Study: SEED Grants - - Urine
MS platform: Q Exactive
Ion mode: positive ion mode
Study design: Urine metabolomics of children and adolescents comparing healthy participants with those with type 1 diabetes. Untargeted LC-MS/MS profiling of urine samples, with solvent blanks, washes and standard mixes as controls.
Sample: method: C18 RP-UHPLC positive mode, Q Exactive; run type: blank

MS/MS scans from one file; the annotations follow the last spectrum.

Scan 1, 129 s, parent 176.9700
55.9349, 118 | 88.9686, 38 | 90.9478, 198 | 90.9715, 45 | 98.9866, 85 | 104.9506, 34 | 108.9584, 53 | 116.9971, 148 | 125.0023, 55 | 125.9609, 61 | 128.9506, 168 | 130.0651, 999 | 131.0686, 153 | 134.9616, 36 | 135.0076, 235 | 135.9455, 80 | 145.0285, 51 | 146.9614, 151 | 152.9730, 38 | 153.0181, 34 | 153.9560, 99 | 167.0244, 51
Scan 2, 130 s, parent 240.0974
70.0655, 541 = C4H8N+ | 81.0336, 77 = C5H5O+ | 89.0598, 186 = C4H9O2+ | 105.0335, 512 = C7H5O+ | 111.0439, 56 = C6H7O2+ | 114.0662, 711 = C4H8N3O+ | 134.0964, 50 = C9H12N+ | 140.0453, 144 = C5H6N3O2+ | 161.0516, 235 | 165.1025, 294 = C9H13N2O+ (CHNO3 lost) | 179.0625, 150 | 180.0648, 125 = C9H10NO3+ (CH4N2O lost) | 180.0782, 51 | 181.0852, 61 | 193.0969, 139 | 194.0927, 807 = C9H12N3O2+ (CH2O2 lost) | 194.1179, 62 | 205.1229, 59 | 212.1031, 73 = C9H14N3O3+ (CO lost) | 222.0891, 124 | 234.9894, 72 | 240.0986, 999 = C10H14N3O4+ precursor
Scan 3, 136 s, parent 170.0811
70.0654, 119 = C4H8N+ | 72.0446, 103 = C3H6NO+ (C5H6O2 lost) | 81.0701, 113 = C6H9+ (C2H3NO3 lost) | 82.0653, 96 = C5H8N+ (C3H4O3 lost) | 84.0442, 113 = C4H6NO+ (C4H6O2 lost) | 89.0709, 124 | 95.0127, 999 = C5H3O2+ (C3H9NO lost) | 98.0600, 190 = C5H8NO+ (C3H4O2 lost) | 100.0757, 261 = C5H10NO+ (C3H2O2 lost) | 110.0601, 150 = C6H8NO+ (C2H4O2 lost) | 111.0440, 219 = C6H7O2+ (C2H5NO lost) | 119.0300, 118 | 124.0393, 403 = C6H6NO2+ (C2H6O lost) | 124.0757, 245 = C7H10NO+ (CH2O2 lost) | 125.0598, 99 = C7H9O2+ (CH3NO lost) | 126.0548, 153 = C6H8NO2+ (C2H4O lost) | 128.0705, 167 = C6H10NO2+ (C2H2O lost) | 142.0863, 306 = C7H12NO2+ (CO lost) | 147.0249, 133 | 151.0868, 98 | 152.0706, 368 = C8H10NO2+ (H2O lost) | 170.0808, 674 = C8H12NO3+ precursor
Scan 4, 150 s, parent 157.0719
55.0546, 44 | 56.9652, 52 | 70.0654, 45 = C4H8N+ (CHN3O2 lost) | 74.9311, 61 | 83.0492, 128 | 84.0807, 35 | 86.0713, 38 | 97.0075, 60 | 98.0600, 120 | 106.9919, 54 | 112.0756, 109 | 112.1119, 55 | 114.0661, 999 = C4H8N3O+ (HNCO lost) | 115.0503, 37 | 115.0694, 39 | 116.0705, 85 | 116.9969, 52 | 125.0024, 162 | 135.0076, 81 | 140.0454, 42 = C5H6N3O2+ (NH3 lost) | 140.0702, 50 | 157.0719, 59 = C5H9N4O2+ precursor
Scan 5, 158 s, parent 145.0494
53.0390, 11 | 55.0183, 23 | 56.9652, 13 | 57.0339, 32 | 69.0338, 18 | 71.0494, 282 = C4H7O+ (C2H2O3 lost) | 81.0335, 93 = C5H5O+ (CH2O2 + H2O lost) | 84.9597, 138 | 85.0284, 82 = C4H5O2+ (C2H4O2 lost) | 86.0600, 58 | 98.0600, 58 | 98.0964, 65 | 98.9865, 16 | 99.0440, 999 = C5H7O2+ (CH2O2 lost) | 100.0473, 34 | 100.0754, 34 | 102.9702, 25 | 116.9971, 19 | 122.0191, 65 | 127.0388, 230 = C6H7O3+ (H2O lost) | 135.0077, 21 | 145.0494, 158 = C6H9O4+ precursor
Scan 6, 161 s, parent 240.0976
70.0653, 375 = C4H8N+ | 81.0335, 57 = C5H5O+ | 83.0490, 43 = C5H7O+ | 89.0596, 63 = C4H9O2+ | 96.0445, 48 = C5H6NO+ | 105.0336, 409 = C7H5O+ | 111.0441, 121 = C6H7O2+ | 114.0662, 578 = C4H8N3O+ | 127.0392, 60 = C6H7O3+ | 134.0964, 143 = C9H12N+ | 140.0450, 170 = C5H6N3O2+ | 159.1168, 55 | 161.0521, 233 | 165.1027, 279 = C9H13N2O+ (CHNO3 lost) | 179.0622, 53 | 194.0920, 650 = C9H12N3O2+ (CH2O2 lost) | 194.1179, 48 | 197.0282, 73 | 205.1224, 46 | 212.1033, 49 = C9H14N3O3+ (CO lost) | 222.0876, 61 = C10H12N3O3+ (H2O lost) | 240.0985, 999 = C10H14N3O4+ precursor
Scan 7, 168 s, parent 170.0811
70.0654, 128 = C4H8N+ | 72.0447, 102 = C3H6NO+ (C5H6O2 lost) | 80.0496, 102 = C5H6N+ (C3H6O3 lost) | 84.0445, 192 = C4H6NO+ (C4H6O2 lost) | 88.9526, 111 | 89.0711, 149 | 95.0127, 999 = C5H3O2+ (C3H9NO lost) | 98.0600, 220 = C5H8NO+ (C3H4O2 lost) | 100.0756, 352 = C5H10NO+ (C3H2O2 lost) | 110.0600, 177 = C6H8NO+ (C2H4O2 lost) | 111.0438, 207 = C6H7O2+ (C2H5NO lost) | 124.0392, 485 = C6H6NO2+ (C2H6O lost) | 124.0757, 229 = C7H10NO+ (CH2O2 lost) | 125.0597, 134 = C7H9O2+ (CH3NO lost) | 126.0548, 99 = C6H8NO2+ (C2H4O lost) | 128.0705, 202 = C6H10NO2+ (C2H2O lost) | 130.0501, 139 = C5H8NO3+ (C3H4 lost) | 142.0863, 319 = C7H12NO2+ (CO lost) | 147.0249, 188 | 151.0859, 124 | 152.0704, 406 = C8H10NO2+ (H2O lost) | 170.0808, 672 = C8H12NO3+ precursor
Scan 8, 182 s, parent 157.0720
55.0547, 48 | 56.9652, 45 | 70.0654, 49 = C4H8N+ (CHN3O2 lost) | 74.9311, 69 | 83.0492, 131 | 86.0712, 41 = C3H8N3+ (C2HNO2 lost) | 97.0076, 81 | 98.0599, 105 | 106.9919, 74 | 111.0553, 36 | 112.0757, 110 | 112.1121, 43 | 114.0661, 999 = C4H8N3O+ (HNCO lost) | 115.0501, 35 | 115.0694, 35 | 116.0705, 89 | 116.9967, 37 | 125.0024, 177 | 135.0075, 68 | 140.0453, 39 | 140.0704, 45 | 157.0722, 62 = C5H9N4O2+ precursor
Scan 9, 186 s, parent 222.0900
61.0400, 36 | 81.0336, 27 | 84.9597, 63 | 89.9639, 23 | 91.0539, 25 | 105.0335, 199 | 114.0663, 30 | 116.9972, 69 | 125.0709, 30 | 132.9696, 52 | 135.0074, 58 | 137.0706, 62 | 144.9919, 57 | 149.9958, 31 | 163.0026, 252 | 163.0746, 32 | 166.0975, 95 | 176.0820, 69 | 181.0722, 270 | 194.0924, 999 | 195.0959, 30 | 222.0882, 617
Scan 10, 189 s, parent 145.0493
55.0183, 27 | 56.9651, 17 | 57.0339, 38 | 69.0337, 24 | 70.0653, 12 | 71.0493, 289 = C4H7O+ (C2H2O3 lost) | 81.0335, 93 = C5H5O+ (CH2O2 + H2O lost) | 84.9597, 144 | 85.0284, 85 = C4H5O2+ (C2H4O2 lost) | 86.0600, 78 | 98.0600, 78 | 98.0963, 90 | 99.0439, 999 = C5H7O2+ (CH2O2 lost) | 100.0473, 30 | 100.0756, 47 | 102.9702, 32 | 116.9969, 21 | 120.9806, 12 | 122.0190, 92 | 127.0388, 225 = C6H7O3+ (H2O lost) | 135.0075, 30 | 145.0494, 150 = C6H9O4+ precursor
Scan 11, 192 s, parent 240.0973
68.0499, 49 = C4H6N+ | 70.0654, 448 = C4H8N+ | 80.0496, 40 = C5H6N+ | 81.0335, 122 = C5H5O+ | 89.0597, 115 = C4H9O2+ | 105.0334, 376 = C7H5O+ | 114.0662, 702 = C4H8N3O+ | 127.0391, 59 = C6H7O3+ | 134.0964, 54 = C9H12N+ | 140.0454, 169 = C5H6N3O2+ | 161.0519, 147 | 165.1018, 292 = C9H13N2O+ (CHNO3 lost) | 175.1128, 38 | 179.0621, 64 | 180.0642, 66 | 180.0783, 39 | 193.0968, 118 | 194.0924, 761 = C9H12N3O2+ (CH2O2 lost) | 194.1178, 114 | 212.1030, 54 = C9H14N3O3+ (CO lost) | 222.0872, 61 = C10H12N3O3+ (H2O lost) | 240.0985, 999 = C10H14N3O4+ precursor
Scan 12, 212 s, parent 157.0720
55.0547, 51 | 56.9652, 57 | 70.0654, 53 = C4H8N+ (CHN3O2 lost) | 74.9310, 84 | 83.0492, 122 | 86.0714, 37 | 97.0076, 56 | 98.0600, 89 | 106.9919, 68 | 111.0552, 47 | 112.0756, 128 | 112.1118, 47 | 114.0661, 999 = C4H8N3O+ (HNCO lost) | 115.0697, 45 | 116.0705, 82 | 116.9970, 35 | 125.0025, 158 | 128.0705, 29 | 135.0076, 60 | 140.0451, 43 = C5H6N3O2+ (NH3 lost) | 140.0706, 47 | 157.0720, 59 = C5H9N4O2+ precursor
Scan 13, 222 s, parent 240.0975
70.0654, 334 = C4H8N+ | 81.0335, 53 = C5H5O+ | 89.0598, 142 = C4H9O2+ | 105.0335, 326 = C7H5O+ | 111.0441, 50 = C6H7O2+ | 114.0661, 668 = C4H8N3O+ | 127.0385, 127 = C6H7O3+ | 133.0857, 51 | 139.0389, 59 = C7H7O3+ | 140.0455, 214 = C5H6N3O2+ | 152.0816, 144 = C7H10N3O+ (C3H4O3 lost) | 161.0518, 165 | 165.1024, 218 = C9H13N2O+ (CHNO3 lost) | 166.1063, 60 | 179.0619, 71 | 180.0777, 53 | 194.0928, 651 = C9H12N3O2+ (CH2O2 lost) | 194.1173, 79 | 197.0285, 59 | 212.1038, 49 = C9H14N3O3+ (CO lost) | 222.0885, 64 | 240.0979, 999 = C10H14N3O4+ precursor
Scan 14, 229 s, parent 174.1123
76.0396, 69 = C2H6NO2+ (C6H10O lost) | 82.0652, 152 = C5H8N+ (C3H8O3 lost) | 86.0602, 70 = C4H8NO+ (C4H8O2 lost) | 86.0964, 294 = C5H12N+ (C3H4O3 lost) | 89.9638, 91 | 97.0284, 89 = C5H5O2+ (C3H11NO lost) | 100.0755, 226 = C5H10NO+ (C3H6O2 lost) | 113.9636, 181 | 114.0546, 137 = C5H8NO2+ (C3H8O lost) | 114.0913, 123 = C6H12NO+ (C2H4O2 lost) | 122.0192, 145 | 128.0703, 210 = C6H10NO2+ (C2H6O lost) | 128.1067, 206 = C7H14NO+ (CH2O2 lost) | 130.0654, 85 | 131.9745, 131 | 132.9697, 103 | 146.0600, 255 | 150.0146, 130 | 150.9802, 83 | 151.9378, 220 | 156.1019, 250 = C8H14NO2+ (H2O lost) | 174.1128, 999 = C8H16NO3+ precursor
Scan 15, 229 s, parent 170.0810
70.0654, 95 = C4H8N+ | 72.0447, 122 = C3H6NO+ (C5H6O2 lost) | 82.0652, 103 = C5H8N+ (C3H4O3 lost) | 84.0444, 285 = C4H6NO+ (C4H6O2 lost) | 88.9525, 114 | 89.0710, 131 | 95.0127, 999 = C5H3O2+ (C3H9NO lost) | 98.0599, 170 = C5H8NO+ (C3H4O2 lost) | 100.0756, 217 = C5H10NO+ (C3H2O2 lost) | 110.0600, 144 = C6H8NO+ (C2H4O2 lost) | 111.0439, 150 = C6H7O2+ (C2H5NO lost) | 119.0302, 98 | 124.0391, 441 = C6H6NO2+ (C2H6O lost) | 124.0756, 226 = C7H10NO+ (CH2O2 lost) | 125.0597, 104 = C7H9O2+ (CH3NO lost) | 125.0708, 139 | 128.0704, 161 = C6H10NO2+ (C2H2O lost) | 130.0498, 215 = C5H8NO3+ (C3H4 lost) | 142.0864, 181 = C7H12NO2+ (CO lost) | 147.0249, 183 | 152.0703, 292 = C8H10NO2+ (H2O lost) | 170.0806, 528 = C8H12NO3+ precursor
Scan 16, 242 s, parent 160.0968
57.0704, 404 = C4H9+ | 68.0499, 125 = C4H6N+ (C3H8O3 lost) | 70.0655, 125 = C4H8N+ (C3H6O3 lost) | 71.0495, 124 = C4H7O+ (C3H7NO2 lost) | 72.0810, 249 = C4H10N+ (C3H4O3 lost) | 72.9375, 93 | 76.0394, 275 = C2H6NO2+ (C5H8O lost) | 85.0648, 204 = C5H9O+ (C2H5NO2 lost) | 86.0600, 217 = C4H8NO+ (C3H6O2 lost) | 97.0285, 93 = C5H5O2+ (C2H9NO lost) | 98.0601, 242 = C5H8NO+ (C2H6O2 lost) | 100.0757, 999 = C5H10NO+ (C2H4O2 lost) | 113.9635, 229 | 114.0551, 193 = C5H8NO2+ (C2H6O lost) | 114.0913, 256 = C6H12NO+ (CH2O2 lost) | 118.0651, 93 | 131.9743, 147 | 132.9695, 553 | 135.0077, 117 | 142.0863, 425 = C7H12NO2+ (H2O lost) | 150.9798, 328 | 160.0972, 529 = C7H14NO3+ precursor
Scan 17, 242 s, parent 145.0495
55.0183, 29 | 57.0340, 37 | 69.0338, 33 | 71.0494, 271 = C4H7O+ (C2H2O3 lost) | 81.0336, 97 = C5H5O+ (CH2O2 + H2O lost) | 84.9598, 148 | 85.0285, 103 = C4H5O2+ (C2H4O2 lost) | 86.0601, 122 | 98.0600, 111 | 98.0964, 145 | 99.0440, 999 = C5H7O2+ (CH2O2 lost) | 99.0996, 19 | 100.0473, 27 | 100.0757, 69 | 102.9702, 39 | 116.9970, 19 | 120.9807, 18 | 121.9662, 28 | 122.0192, 136 | 127.0390, 221 = C6H7O3+ (H2O lost) | 135.0077, 29 | 145.0496, 159 = C6H9O4+ precursor
Scan 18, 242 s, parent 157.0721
55.0547, 56 | 56.9652, 50 | 70.0654, 46 = C4H8N+ (CHN3O2 lost) | 74.9312, 93 | 83.0492, 141 | 84.0809, 36 | 86.0711, 40 | 97.0076, 62 | 98.0601, 101 | 106.9922, 51 | 111.0554, 39 | 112.0756, 122 | 112.1119, 53 | 114.0662, 999 = C4H8N3O+ (HNCO lost) | 115.0502, 31 | 115.9643, 30 | 116.0706, 96 | 125.0025, 142 | 135.0075, 50 | 140.0453, 47 = C5H6N3O2+ (NH3 lost) | 140.0704, 46 | 157.0721, 59 = C5H9N4O2+ precursor
Scan 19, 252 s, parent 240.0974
68.0497, 45 = C4H6N+ | 70.0654, 409 = C4H8N+ | 81.0336, 47 = C5H5O+ | 89.0598, 162 = C4H9O2+ | 96.0445, 54 = C5H6NO+ | 105.0335, 356 = C7H5O+ | 114.0663, 790 = C4H8N3O+ | 127.0392, 127 = C6H7O3+ | 134.0963, 145 = C9H12N+ | 140.0456, 193 = C5H6N3O2+ | 161.0522, 195 | 163.0750, 51 | 165.1026, 266 = C9H13N2O+ (CHNO3 lost) | 179.0190, 56 | 179.0616, 119 | 180.0781, 51 | 194.0923, 714 = C9H12N3O2+ (CH2O2 lost) | 194.1181, 78 | 197.0284, 63 | 212.1030, 114 = C9H14N3O3+ (CO lost) | 222.0869, 141 = C10H12N3O3+ (H2O lost) | 240.0979, 999 = C10H14N3O4+ precursor
Scan 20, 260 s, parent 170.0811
72.0447, 100 = C3H6NO+ (C5H6O2 lost) | 81.0701, 110 = C6H9+ (C2H3NO3 lost) | 84.0444, 307 = C4H6NO+ (C4H6O2 lost) | 88.9526, 146 | 89.0709, 112 | 95.0128, 999 = C5H3O2+ (C3H9NO lost) | 98.0600, 138 = C5H8NO+ (C3H4O2 lost) | 100.0757, 261 = C5H10NO+ (C3H2O2 lost) | 110.0600, 90 = C6H8NO+ (C2H4O2 lost) | 111.0438, 135 = C6H7O2+ (C2H5NO lost) | 119.0301, 89 | 123.0806, 85 | 124.0393, 361 = C6H6NO2+ (C2H6O lost) | 124.0758, 193 = C7H10NO+ (CH2O2 lost) | 125.0709, 112 | 128.0707, 101 = C6H10NO2+ (C2H2O lost) | 130.0499, 226 = C5H8NO3+ (C3H4 lost) | 142.0867, 123 = C7H12NO2+ (CO lost) | 147.0250, 139 | 151.0504, 77 | 152.0708, 269 = C8H10NO2+ (H2O lost) | 170.0807, 396 = C8H12NO3+ precursor
Scan 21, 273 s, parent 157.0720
55.0548, 56 | 56.9653, 57 | 70.0654, 59 = C4H8N+ (CHN3O2 lost) | 74.9311, 117 | 83.0492, 144 | 86.0713, 40 | 97.0076, 41 | 98.0601, 108 | 102.0914, 83 | 106.9918, 35 | 111.0555, 41 | 112.0757, 98 | 112.1120, 51 | 114.0662, 999 = C4H8N3O+ (HNCO lost) | 115.0698, 34 | 115.9645, 34 | 116.0706, 71 | 125.0025, 117 | 135.0078, 43 | 140.0454, 41 = C5H6N3O2+ (NH3 lost) | 140.0705, 39 | 157.0719, 56 = C5H9N4O2+ precursor
Scan 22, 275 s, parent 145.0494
55.0183, 25 | 57.0339, 33 | 69.0337, 32 | 71.0494, 258 = C4H7O+ (C2H2O3 lost) | 81.0145, 24 | 81.0336, 87 = C5H5O+ (CH2O2 + H2O lost) | 84.9597, 149 | 85.0284, 107 = C4H5O2+ (C2H4O2 lost) | 86.0601, 135 | 90.0195, 21 | 98.0600, 136 | 98.0964, 170 | 99.0440, 999 = C5H7O2+ (CH2O2 lost) | 99.0996, 26 | 100.0472, 30 | 100.0756, 95 | 102.9702, 37 | 121.9661, 39 | 122.0191, 140 | 127.0389, 215 = C6H7O3+ (H2O lost) | 135.0075, 32 | 145.0495, 160 = C6H9O4+ precursor
Scan 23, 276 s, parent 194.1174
58.0656, 167 = C3H8N+ | 83.0216, 37 | 91.0539, 36 = C7H7+ | 98.9865, 82 | 105.0333, 54 = C7H5O+ (C4H11NO lost) | 107.0491, 34 = C7H7O+ (C4H9NO lost) | 116.9970, 140 | 120.0808, 33 = C8H10N+ (C3H6O2 lost) | 135.0076, 173 | 135.0440, 576 = C8H7O2+ (C3H9N lost) | 136.0758, 34 = C8H10NO+ (C3H6O lost) | 137.0706, 38 | 148.0757, 35 = C9H10NO+ (C2H6O lost) | 152.9327, 30 | 152.9736, 94 | 153.0658, 114 | 166.0862, 61 = C9H12NO2+ (C2H4 lost) | 170.9429, 67 | 170.9844, 70 | 177.0294, 51 | 177.0541, 44 | 194.1176, 999 = C11H16NO2+ precursor
Scan 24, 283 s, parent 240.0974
70.0653, 376 = C4H8N+ | 80.0494, 48 = C5H6N+ | 81.0337, 66 = C5H5O+ | 89.0597, 184 = C4H9O2+ | 105.0336, 218 = C7H5O+ | 105.0701, 42 = C8H9+ | 111.0440, 54 = C6H7O2+ | 114.0661, 707 = C4H8N3O+ | 127.0391, 136 = C6H7O3+ | 140.0452, 205 = C5H6N3O2+ | 161.0521, 154 | 165.1026, 187 = C9H13N2O+ (CHNO3 lost) | 177.0294, 51 = C8H5N2O3+ (C2H9NO lost) | 179.0189, 46 | 179.0628, 76 | 179.1248, 44 | 180.0777, 51 | 194.0922, 670 = C9H12N3O2+ (CH2O2 lost) | 194.1174, 136 | 212.1051, 50 | 222.0882, 64 = C10H12N3O3+ (H2O lost) | 240.0984, 999 = C10H14N3O4+ precursor
Scan 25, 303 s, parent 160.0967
57.0703, 369 = C4H9+ | 68.0497, 105 = C4H6N+ (C3H8O3 lost) | 70.0654, 129 = C4H8N+ (C3H6O3 lost) | 71.0495, 90 = C4H7O+ (C3H7NO2 lost) | 72.0446, 92 = C3H6NO+ (C4H8O2 lost) | 72.0809, 239 = C4H10N+ (C3H4O3 lost) | 76.0395, 322 = C2H6NO2+ (C5H8O lost) | 85.0649, 207 = C5H9O+ (C2H5NO2 lost) | 86.0601, 153 = C4H8NO+ (C3H6O2 lost) | 98.0598, 174 = C5H8NO+ (C2H6O2 lost) | 99.0440, 103 = C5H7O2+ (C2H7NO lost) | 100.0756, 999 = C5H10NO+ (C2H4O2 lost) | 113.9638, 183 | 114.0550, 132 = C5H8NO2+ (C2H6O lost) | 114.0914, 299 = C6H12NO+ (CH2O2 lost) | 116.9746, 95 | 118.0649, 96 | 131.9742, 138 | 132.9694, 571 | 142.0862, 378 = C7H12NO2+ (H2O lost) | 150.9803, 256 | 160.0971, 545 = C7H14NO3+ precursor

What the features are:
1 (176.9700): No confident match or formula.
2 (240.0974): Best ion formula, uncertain: C10H14N3O4+.
3 (170.0811): Composition C8H12NO3+; not identified further.
4 (157.0719): Likely formula C5H8N4O2 ([M+H]+, ion C5H9N4O2+).
5 (145.0494): Composition C6H9O4+; not identified further.
6 (240.0976): Best ion formula, uncertain: C10H14N3O4+.
7 (170.0811): Composition C8H12NO3+; not identified further.
8 (157.0720): Likely formula C5H8N4O2 ([M+H]+, ion C5H9N4O2+).
9 (222.0900): No confident match or formula.
10 (145.0493): Composition C6H9O4+; not identified further.
11 (240.0973): Best ion formula, uncertain: C10H14N3O4+.
12 (157.0720): Likely formula C5H8N4O2 ([M+H]+, ion C5H9N4O2+).
13 (240.0975): Best ion formula, uncertain: C10H14N3O4+.
14 (174.1123): Likely formula C8H15NO3 ([M+H]+, ion C8H16NO3+).
Chance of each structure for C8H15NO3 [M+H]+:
  N-acetyl-l-leucine, CC(=O)NC(CC(C)C)C(=O)O, p=16%
  N-Acetyl-allo-isoleucine, CCC(C)C(NC(C)=O)C(=O)O, p=4%
  N-acetyl-d-norleucine, CCCCC(NC(C)=O)C(=O)O, p=4%
  none of these, p=76%
15 (170.0810): Composition C8H12NO3+; not identified further.
16 (160.0968): Likely formula C7H13NO3 ([M+H]+, ion C7H14NO3+).
Chance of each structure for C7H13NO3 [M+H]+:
  Gly-C5:0, CCCCC(=O)NCC(=O)O, p=8%
  Isovalerylglycine, CC(C)CC(=O)NCC(=O)O, p=4%
  2-methylbutyrylglycine, CCC(C)C(=O)NCC(=O)O, p=3%
  none of these, p=85%
17 (145.0495): Composition C6H9O4+; not identified further.
18 (157.0721): Likely formula C5H8N4O2 ([M+H]+, ion C5H9N4O2+).
19 (240.0974): Best ion formula, uncertain: C10H14N3O4+.
20 (170.0811): Composition C8H12NO3+; not identified further.
21 (157.0720): Likely formula C5H8N4O2 ([M+H]+, ion C5H9N4O2+).
22 (145.0494): Composition C6H9O4+; not identified further.
23 (194.1174): Composition C11H16NO2+; not identified further.
24 (240.0974): Best ion formula, uncertain: C10H14N3O4+.
25 (160.0967): Likely formula C7H13NO3 ([M+H]+, ion C7H14NO3+).
Chance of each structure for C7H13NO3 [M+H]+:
  Gly-C5:0, CCCCC(=O)NCC(=O)O, p=8%
  Isovalerylglycine, CC(C)CC(=O)NCC(=O)O, p=4%
  2-methylbutyrylglycine, CCC(C)C(=O)NCC(=O)O, p=3%
  none of these, p=85%
